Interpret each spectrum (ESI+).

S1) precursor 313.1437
strong (>30%): 149.060 [C9H9O2+] 123.044 [C7H7O2+] 163.076 [C10H11O2+] 313.143 [C19H21O4+ precursor]
medium (5-30%): 203.107 [C13H15O2+] 131.049 [C9H7O+] 137.060 [C8H9O2+] 120.081
weak (<5%): 145.065 [C10H9O+] 86.097 70.066 126.092 107.049 177.091
Assignment: The ion is C19H21O4+. It comes off at 169 s.

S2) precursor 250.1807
strong (>30%): 250.180 [C15H24NO2+ precursor] 150.128 [C10H16N+]
medium (5-30%): 101.060 [C5H9O2+] 55.055 [C4H7+] 83.050 [C5H7O+]
weak (<5%): 59.050 84.082
Assignment: The ion is C15H24NO2+. It comes off at 159 s.

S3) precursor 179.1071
strong (>30%): 119.086 [C9H11+ (loss of C2H4O2)]
medium (5-30%): 133.101 [C10H13+ (loss of CH2O2)] 179.107 [C11H15O2+ precursor] 91.055 [C7H7+ (loss of C4H8O2)] 161.096 [C11H13O+ (loss of H2O)] 137.096 [C9H13O+ (loss of C2H2O)] 117.070 [C9H9+ (loss of C2H6O2)]
weak (<5%): 105.070 [C8H9+ (loss of C3H6O2)]
Assignment: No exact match. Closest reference: 3-hydroxy-4,6-nonadienoic acid, CCC=CC=CC(O)CC(=O)O ([M+H-H2O]+ 153.0910), shifted by +26.0157 (+C2H2). (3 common, 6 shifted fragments) That gives C11H15O2+. Probably C2H2 more (two carbons and a double bond); the site is not known. Treat the relationship as a lead only. It comes off at 153 s.

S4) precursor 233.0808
strong (>30%): 173.060 [C11H9O2+ (loss of C2H4O2)] 135.044 [C8H7O2+ (loss of C5H6O2)] 233.081 [C13H13O4+ precursor] 187.076 [C12H11O2+ (loss of CH2O2)] 175.075 [C11H11O2+ (loss of C2H2O2)] 157.065 [C11H9O+ (loss of C2H4O3)] 215.071 [C13H11O3+ (loss of H2O)]
medium (5-30%): 185.060 [C12H9O2+ (loss of CH4O2)] 129.070 [C10H9+] 145.065 [C10H9O+ (loss of C3H4O3)] 189.091 [C12H13O2+ (loss of CO2)] 86.097 186.068 161.060 [C10H9O2+ (loss of C3H4O2)]
Assignment: The ion is best explained as C13H13O4+. It comes off at 181 s.

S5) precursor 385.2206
strong (>30%): 385.220 [C17H25N10O+ precursor] 260.140 [C12H16N6O+•]
medium (5-30%): 86.097 [C5H12N+] 120.081 [C8H10N+] 84.081 [C5H10N+] 70.066 [C4H8N+] 72.082 [C4H10N+]
weak (<5%): 126.092 [C7H12NO+] 107.893 171.838 82.066 [C5H8N+] 166.086 [C7H10N4O+•]
Assignment: Level 4: C17H25N10O+. It comes off at 175 s.

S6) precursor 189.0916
strong (>30%): 161.096 [C11H13O+ (loss of CO)] 189.091 [C12H13O2+ precursor]
medium (5-30%): 143.086 [C11H11+ (loss of CH2O2)] 133.102 [C10H13+ (loss of C2O2)] 91.055 [C7H7+ (loss of C5H6O2)] 86.097 171.081 [C12H11O+ (loss of H2O)] 143.118 105.071 [C8H9+ (loss of C4H4O2)] 133.065 [C9H9O+ (loss of C3H4O)] 72.081 117.070 [C9H9+ (loss of C3H4O2)] 128.062 147.081 [C10H11O+ (loss of C2H2O)]
Assignment: The ion is best explained as C12H13O2+. It comes off at 154 s.

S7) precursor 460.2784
strong (>30%): 86.097 [C5H12N+] 129.102 [C6H13N2O+] 147.077 [C5H11N2O3+] 173.128 [C8H17N2O2+] 84.082 [C5H10N+]
medium (5-30%): 72.082 [C4H10N+] 70.066 [C4H8N+] 201.124 [C9H17N2O3+] 84.045 [C4H6NO+] 260.162 [C11H22N3O4+] 130.051 [C5H8NO3+] 136.076 [C8H10NO+] 110.072 [C5H8N3+] 200.140 [C9H18N3O2+]
Assignment: Likely formula C20H37N5O7 ([M+H]+, ion C20H38N5O7+). It comes off at 138 s.

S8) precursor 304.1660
strong (>30%): 72.081 [C4H10N+ valine immonium] 188.071 [C11H10NO2+ (*C(Cc1c[nH]c2ccccc12)C(=O)O)] 205.097 [C11H13N2O2+ (*NC(Cc1c[nH]c2ccccc12)C(=O)O)]
medium (5-30%): 304.164 [C16H22N3O3+ precursor] 146.060 [C9H8NO+] 181.106 55.055 [C4H7+] 180.102 [C10H14NO2+] 232.097 70.066 [C4H8N+] 86.097 [C5H12N+] 127.087 [C6H11N2O+]
weak (<5%): 286.025 84.082 [C5H10N+]
Assignment: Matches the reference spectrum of Val-trp. Formula C16H21N3O3, ion [M+H]+, structure CC(C)C(N)C(=O)NC(Cc1c[nH]c2ccccc12)C(=O)O. It comes off at 158 s.

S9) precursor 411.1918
strong (>30%): 411.191 [C23H27N2O5+ precursor] 394.165 [C23H24NO5+ (loss of NH3)] 274.108 [C15H16NO4+]
medium (5-30%): 86.097 [C5H12N+] 244.097 [C14H14NO3+] 72.081 [C4H10N+] 366.169 [C22H24NO4+ (loss of CH3NO)] 120.081 [C8H10N+] 70.066 [C4H8N+] 393.272 351.172 [C21H23N2O3+ (loss of C2H4O2)] 216.103 [C13H14NO2+] 246.114 [C14H16NO3+] 84.082 [C5H10N+]
Assignment: The ion is C23H27N2O5+. It comes off at 156 s.

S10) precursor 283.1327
strong (>30%): 107.050 [C7H7O+] 265.122 [C18H17O2+ (loss of H2O)]
medium (5-30%): 145.065 [C10H9O+] 121.065 [C8H9O+] 237.091 133.065 [C9H9O+] 171.081 [C12H11O+] 126.092 219.082 86.097 283.134 [C18H19O3+ precursor] 114.092 91.920 84.081
Assignment: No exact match. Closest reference: Enterodiol, OCC(Cc1cccc(O)c1)C(CO)Cc1cccc(O)c1 ([M+H-H2O]+ 285.1485), shifted by -2.0157 (-H2). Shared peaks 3, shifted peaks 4. That gives C18H19O3+. The formula is firmer than the structure. It comes off at 174 s.

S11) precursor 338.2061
strong (>30%): 338.205 [C15H29N3NaO4+ precursor] 225.121 [C9H18N2NaO3+]
medium (5-30%): 86.097 [C5H12N+] 70.066 [C4H8N+] 154.084 [C6H13NNaO2+] 84.081 [C5H10N+] 129.102 [C6H13N2O+] 72.082 [C4H10N+] 120.081 [C8H10N+] 84.045 [C4H6NO+]
weak (<5%): 91.922 116.071 [C5H10NO2+] 110.072 [C5H8N3+] 136.076 [C8H10NO+]
Assignment: Likely formula C15H29N3O4 ([M+Na]+, ion C15H29N3NaO4+). It comes off at 147 s.

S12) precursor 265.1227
strong (>30%): 107.050 [C7H7O+] 265.123 [C18H17O2+ precursor] 133.065 [C9H9O+]
medium (5-30%): 121.065 [C8H9O+] 171.081 [C12H11O+ (loss of C6H6O)] 237.091 [C16H13O2+ (loss of C2H4)] 223.076 [C15H11O2+ (loss of C3H6)] 250.099 219.081 [C16H11O+ (loss of C2H6O)] 236.083 145.065 [C10H9O+]
weak (<5%): 157.065 [C11H9O+] 210.068 247.110
Assignment: The ion is C18H17O2+. It comes off at 173 s.

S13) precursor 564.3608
strong (>30%): 89.060 [C4H9O2+] 133.086 [C6H13O3+] 86.097
medium (5-30%): 72.082 70.066 87.045 [C4H7O2+] 177.112 [C8H17O4+] 120.081 84.081 129.102
weak (<5%): 84.045 157.134 115.087 187.108
Assignment: The ion is C24H54NO13+. Likely class: Organooxygen compounds. It comes off at 164 s.

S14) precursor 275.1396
strong (>30%): 112.076 [C6H10NO+] 140.071 [C7H10NO2+] 130.087 [C6H12NO2+] 84.081 [C5H10N+] 257.129 [C15H17N2O2+ (loss of H2O)]
medium (5-30%): 275.139 [C15H19N2O3+ precursor] 70.066 [C4H8N+] 101.060 [C5H9O2+] 130.065 [C9H8N+] 158.008 86.097 [C5H12N+] 202.086 [C12H12NO2+ (loss of C3H7NO)]
weak (<5%): 108.045 [C6H6NO+] 239.119 [C15H15N2O+ (loss of 2 H2O)]
Assignment: Likely formula C15H18N2O3 ([M+H]+, ion C15H19N2O3+). It comes off at 139 s.
Candidates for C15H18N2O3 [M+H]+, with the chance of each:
O=C(O)CCCCNCC(=O)c1c[nH]c2ccccc12 (in silico): 0.10
other: 0.90

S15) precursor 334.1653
strong (>30%): 281.117 [C18H17O3+ (loss of 2 H2O + NH3)] 133.065 [C9H9O+]
medium (5-30%): 107.050 [C7H7O+] 187.075 [C12H11O2+] 263.106 [C18H15O2+ (loss of H9NO3)] 205.086 [C12H13O3+] 145.065 [C10H9O+]
weak (<5%): 161.060 [C10H9O2+] 86.097 239.107 [C16H15O2+ (loss of C2H9NO3)] 70.066 179.071 120.081 126.092
Assignment: Likely formula C18H20O5 ([M+NH4]+, ion C18H24NO5+). It comes off at 177 s.

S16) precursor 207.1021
strong (>30%): 161.096 [C11H13O+ (loss of CH2O2)] 119.086 [C9H11+ (loss of C3H4O3)] 207.100 [C12H15O3+ precursor] 133.101 [C10H13+ (loss of C2H2O3)] 189.091 [C12H13O2+ (loss of H2O)]
medium (5-30%): 179.107 [C11H15O2+ (loss of CO)] 91.055 [C7H7+] 125.060 [C7H9O2+ (loss of C5H6O)] 147.080 [C10H11O+ (loss of C2H4O2)] 163.112 [C11H15O+ (loss of CO2)] 143.086 [C11H11+ (loss of CH2O2 + H2O)] 105.070 [C8H9+] 117.070 [C9H9+ (loss of C3H6O3)] 161.133
Assignment: The ion is C12H15O3+. It comes off at 154 s.

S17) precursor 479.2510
strong (>30%): 70.066 [C4H8N+] 86.097 [C5H12N+] 229.155 [C11H21N2O3+]
medium (5-30%): 129.103 [C6H13N2O+] 72.082 [C4H10N+] 84.081 [C5H10N+] 136.076 [C8H10NO+] 110.072 [C5H8N3+] 120.081 [C8H10N+] 219.113 [C12H15N2O2+] 279.134 [C14H19N2O4+] 251.149 [C11H23O6+] 309.192 84.045 [C4H6NO+]
Assignment: Likely formula C23H34N4O7 ([M+H]+, ion C23H35N4O7+). It comes off at 149 s.
Candidates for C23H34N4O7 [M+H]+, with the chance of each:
CCC(C)C(NC(=O)C1CCCN1C(=O)C(Cc1ccc(O)cc1)NC(=O)C(N)CO)C(=O)O (in silico): 0.08
CC(C)CC(NC(=O)C1CCCN1C(=O)C(Cc1ccc(O)cc1)NC(=O)C(N)CO)C(=O)O (in silico): 0.03
other: 0.89

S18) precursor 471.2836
strong (>30%): 86.097 [C5H12N+] 243.134 [C11H19N2O4+] 70.066 [C4H8N+]
medium (5-30%): 215.139 [C10H19N2O3+] 116.071 [C5H10NO2+] 229.154 84.081 [C5H10N+] 72.081 [C4H10N+] 120.081 [C8H10N+] 84.045 [C4H6NO+] 309.145 [C15H21N2O5+] 346.166 [C19H24NO5+] 129.103 [C6H13N2O+] 110.071 [C5H8N3+]
Assignment: Likely formula C22H38N4O7 ([M+H]+, ion C22H39N4O7+). It comes off at 165 s.

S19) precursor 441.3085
strong (>30%): 229.155 [C11H21N2O3+] 70.066 [C4H8N+] 86.097 [C5H12N+] 213.160 [C11H21N2O2+] 185.165 [C10H21N2O+] 116.071 [C5H10NO2+]
medium (5-30%): 120.081 [C8H10N+] 72.082 [C4H10N+] 169.134 [C9H17N2O+] 197.129 [C10H17N2O2+] 317.144 215.140 [C10H19N2O3+] 84.081 [C5H10N+] 98.060 [C5H8NO+]
Assignment: Likely formula C22H40N4O5 ([M+H]+, ion C22H41N4O5+). Likely class: Polypeptides. It comes off at 171 s.

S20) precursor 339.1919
strong (>30%): 164.071 [C9H10NO2+] 182.081 [C9H12NO3+] 289.155 [C16H21N2O3+ (loss of CH6O2)]
medium (5-30%): 152.071 [C8H10NO2+] 150.055 [C8H8NO2+] 138.091 [C8H12NO+] 136.076 [C8H10NO+] 307.165 [C16H23N2O4+ (loss of CH4O)] 122.060 [C7H8NO+] 126.092 [C7H12NO+] 140.107 [C8H14NO+] 156.102 [C8H14NO2+] 124.076 [C7H10NO+]
weak (<5%): 184.097 [C9H14NO3+]
Assignment: Ion formula probably C17H27N2O5+. This ion alone may not settle the call. It comes off at 180 s.

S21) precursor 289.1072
strong (>30%): 203.034 [C11H7O4+ (loss of C5H10O)] 289.107 [C16H17O5+ precursor]
medium (5-30%): 205.050 [C11H9O4+ (loss of C5H8O)] 229.086 [C14H13O3+ (loss of C2H4O2)] 163.039 [C9H7O3+] 85.065 [C5H9O+] 271.097 [C16H15O4+ (loss of H2O)] 247.097 [C14H15O4+ (loss of C2H2O)] 217.050 [C12H9O4+ (loss of C4H8O)] 175.039 [C10H7O3+] 55.019 [C3H3O+] 159.044 [C10H7O2+] 204.042 217.086 [C13H13O3+ (loss of C3H4O2)]
Assignment: The ion is C16H17O5+. Likely class: Coumarins and derivatives. It comes off at 179 s.

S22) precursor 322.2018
strong (>30%): 322.202 [C18H28NO4+ precursor] 204.138 [C13H18NO+]
medium (5-30%): 222.149 [C13H20NO2+] 101.060 [C5H9O2+] 55.055 [C4H7+] 86.097 [C5H12N+] 83.050 [C5H7O+] 134.060 [C8H8NO+]
weak (<5%): 182.081 [C9H12NO3+] 304.174 120.081 [C8H10N+] 176.144 [C12H18N+] 70.066 [C4H8N+] 84.081 [C5H10N+]
Assignment: The ion is C18H28NO4+. It comes off at 157 s.

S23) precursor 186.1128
strong (>30%): 126.092 [C7H12NO+ (loss of C2H4O2)] 186.113 [C9H16NO3+ precursor]
medium (5-30%): 83.086 [C6H11+]
weak (<5%): 140.107 [C8H14NO+ (loss of CH2O2)] 55.055 168.102
Assignment: The ion is C9H16NO3+. It comes off at 149 s.

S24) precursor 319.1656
strong (>30%): 319.166 [C17H23N2O4+ precursor] 194.081 [C10H12NO3+] 301.154 [C17H21N2O3+ (loss of H2O)] 124.076 [C7H10NO+] 152.071 [C8H10NO2+]
medium (5-30%): 166.087 [C9H12NO2+] 86.097 [C5H12N+] 257.165 [C16H21N2O+ (loss of CH2O3)] 150.091 [C9H12NO+] 259.144 [C15H19N2O2+ (loss of C2H4O2)] 195.089 [C10H13NO3+•] 194.118 [C11H16NO2+] 196.097 [C10H14NO3+] 126.092 [C7H12NO+]
Assignment: The ion is C17H23N2O4+. It comes off at 170 s.

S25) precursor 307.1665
strong (>30%): 164.071 [C9H10NO2+] 138.092 [C8H12NO+]
medium (5-30%): 182.081 [C9H12NO3+] 152.071 [C8H10NO2+] 136.076 [C8H10NO+] 170.081 [C8H12NO3+]
weak (<5%): 126.092 [C7H12NO+] 124.076 289.155 182.117
Assignment: The ion is C16H23N2O4+. It comes off at 165 s.

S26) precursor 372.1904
strong (>30%): 372.190 [C18H27N3NaO4+ precursor] 225.121 [C9H18N2NaO3+] 86.097 [C5H12N+]
medium (5-30%): 188.069 [C9H11NNaO2+] 70.066 [C4H8N+] 84.082 [C5H10N+] 126.092 [C7H12NO+] 120.081 [C8H10N+] 84.045 [C4H6NO+] 259.106 [C12H16N2NaO3+] 110.072 [C5H8N3+] 91.922 112.037 [C3H7NNaO2+] 72.082 [C4H10N+]
Assignment: Likely formula C18H27N3O4 ([M+Na]+, ion C18H27N3NaO4+). It comes off at 167 s.

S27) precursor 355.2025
strong (>30%): 355.202 [C21H27N2O3+ precursor] 146.060 [C9H8NO+]
medium (5-30%): 120.081 [C8H10N+] 60.082 [C3H10N+] 105.070 [C8H9+] 103.055 [C8H7+] 131.049 [C9H7O+] 192.066 [C10H10NO3+] 268.133 [C17H18NO2+ (loss of C4H9NO)] 166.086 [C9H12NO2+] 222.128 [C16H16N+] 250.123 [C17H16NO+]
weak (<5%): 58.066 [C3H8N+] 296.128 [C18H18NO3+ (loss of C3H9N)]
Assignment: Likely formula C21H27N2O3 ([M]+, ion C21H27N2O3+). Likely class: Carboxylic acids and derivatives. It comes off at 168 s.
Candidates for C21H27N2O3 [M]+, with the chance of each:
C[N+](C)(C)C(Cc1ccccc1)C(=O)NC(Cc1ccccc1)C(=O)O (in silico): 0.22
other: 0.78

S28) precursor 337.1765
strong (>30%): 164.071 [C9H10NO2+] 182.081 [C9H12NO3+]
medium (5-30%): 166.087 [C9H12NO2+] 124.076 [C7H10NO+] 148.076 [C9H10NO+] 194.081 [C10H12NO3+] 136.076 [C8H10NO+] 86.097 [C5H12N+] 126.092 [C7H12NO+] 152.071 [C8H10NO2+] 154.086 [C8H12NO2+] 212.093 [C10H14NO4+] 273.160 [C16H21N2O2+ (loss of CH2O2 + H2O)] 319.165
Assignment: Likely formula C17H24N2O5 ([M+H]+, ion C17H25N2O5+). It comes off at 173 s.

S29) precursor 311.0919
strong (>30%): 247.076 [C17H11O2+ (loss of CH2O2 + H2O)] 311.092 [C18H15O5+ precursor]
medium (5-30%): 265.086 [C17H13O3+ (loss of CH2O2)] 211.075 [C14H11O2+] 107.050 [C7H7O+] 237.091 [C16H13O2+ (loss of C2H2O3)] 219.081 [C16H11O+ (loss of C2H4O4)]
weak (<5%): 293.082 [C18H13O4+ (loss of H2O)] 145.065 210.068 231.081 249.091 221.097 123.044
Assignment: Likely formula C18H14O5 ([M+H]+, ion C18H15O5+). It comes off at 174 s.

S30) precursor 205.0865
strong (>30%): 175.076 [C11H11O2+ (loss of CH2O)] 205.086 [C12H13O3+ precursor] 187.076 [C12H11O2+ (loss of H2O)]
medium (5-30%): 159.081 [C11H11O+ (loss of CH2O2)] 141.070 [C11H9+ (loss of CH2O2 + H2O)] 131.086 [C10H11+ (loss of C2H2O3)] 129.070 [C10H9+ (loss of C2H4O3)] 169.065 [C12H9O+ (loss of 2 H2O)] 157.065 [C11H9O+ (loss of CH4O2)] 177.091 160.052 147.081 161.060 [C10H9O2+ (loss of C2H4O)] 105.070 [C8H9+]
Assignment: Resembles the [M+H-H2O]+ spectrum of 1-[3-hydroxy-2-(2-hydroxypropan-2-yl)-2,3-dihydro-1-benzofuran-5-yl]ethanone (CC(=O)c1ccc2c(c1)C(O)C(C(C)(C)O)O2, m/z 219.1016); the precursor differs by -CH2. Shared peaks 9, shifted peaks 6. That gives C12H13O3+. The formula is firmer than the structure. It comes off at 162 s.

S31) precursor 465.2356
strong (>30%): 86.097 [C5H12N+] 120.081 [C8H10N+]
medium (5-30%): 70.066 [C4H8N+] 279.170 [C15H23N2O3+] 187.072 [C7H11N2O4+] 166.086 [C9H12NO2+] 72.081 [C4H10N+] 136.076 [C8H10NO+] 110.072 [C5H8N3+] 84.082 [C5H10N+] 201.124 [C9H17N2O3+] 129.102 [C6H13N2O+] 143.118 [C7H15N2O+] 141.066 [C6H9N2O2+]
Assignment: Likely formula C22H32N4O7 ([M+H]+, ion C22H33N4O7+). Likely class: Polypeptides. It comes off at 167 s.

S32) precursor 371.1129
strong (>30%): 149.023 [C8H5O3+] 135.044 [C8H7O2+] 81.034 [C5H5O+]
medium (5-30%): 203.071 [C12H11O3+] 282.052 [C16H10O5+•] 201.055 [C12H9O3+] 151.039 [C8H7O3+] 185.060 [C12H9O2+] 353.105 [C20H17O6+ (loss of H2O)] 335.092 [C20H15O5+ (loss of 2 H2O)] 187.076 [C12H11O2+] 86.097 157.065 [C11H9O+] 231.066 [C13H11O4+]
Assignment: Formula C20H18O7 ([M+H]+), rings plus double bonds: 12. No structure assigned. It comes off at 179 s.

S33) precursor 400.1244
strong (>30%): 178.050 [C9H8NO3+] 238.071 [C11H12NO5+] 86.097 [C5H12N+] 70.066 [C4H8N+] 196.061 [C9H10NO4+] 150.055 [C8H8NO2+] 179.034 [C9H7O4+] 134.060 [C8H8NO+] 72.082 [C4H10N+] 84.081 [C5H10N+]
medium (5-30%): 120.081 [C8H10N+] 220.060 [C11H10NO4+] 182.045 [C8H8NO4+] 129.103
Assignment: Ion formula probably C17H22NO10+. It comes off at 142 s.

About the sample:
Organism or sample type: Homo sapiens
Acquired on: Q Exactive
Clinical group: rheumatoid arthritis
Material: feces
Time: visit T3
Treatment: anti-inflammatory diet
Method: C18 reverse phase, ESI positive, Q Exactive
Extract: methanol-water (1:1)
Study: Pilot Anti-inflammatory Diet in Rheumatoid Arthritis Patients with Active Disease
Tags: rheumatoid arthritis, diet
MassIVE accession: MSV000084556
